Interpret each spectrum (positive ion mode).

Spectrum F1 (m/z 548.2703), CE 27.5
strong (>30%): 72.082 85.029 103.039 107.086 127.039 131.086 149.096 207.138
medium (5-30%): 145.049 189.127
Composition C25H42NO12+; not identified further. (p = 1.00).

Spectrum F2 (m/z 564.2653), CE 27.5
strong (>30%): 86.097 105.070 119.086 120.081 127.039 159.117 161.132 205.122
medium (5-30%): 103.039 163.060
Best ion formula, uncertain: C25H42NO13+. (p = 0.61).

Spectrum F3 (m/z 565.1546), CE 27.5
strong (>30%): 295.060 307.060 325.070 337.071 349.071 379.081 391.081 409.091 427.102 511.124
C26H28O14, seen as [M+H]+. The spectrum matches Isoschaftoside, O=c1cc(-c2ccc(O)cc2)oc2c(C3OC(CO)C(O)C(O)C3O)c(O)c(C3OCC(O)C(O)C3O)c(O)c12 (MSI level 2). Alternative with the same formula: Schaftoside (O=c1cc(-c2ccc(O)cc2)oc2c(C3OCC(O)C(O)C3O)c(O)c(C3OC(CO)C(O)C(O)C3O)c(O)c12). Class: Phenylpropanoids and polyketides > Flavonoids.

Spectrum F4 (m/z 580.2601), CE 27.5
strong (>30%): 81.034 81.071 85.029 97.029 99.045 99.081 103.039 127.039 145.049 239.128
Likely formula C25H38O14 ([M+NH4]+, ion C25H42NO14+). (p = 0.99).

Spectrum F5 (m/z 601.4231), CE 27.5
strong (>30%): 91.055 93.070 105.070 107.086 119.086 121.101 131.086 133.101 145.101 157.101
Composition C40H57O4+; not identified further. Class: Prenol lipids. (p = 0.99).
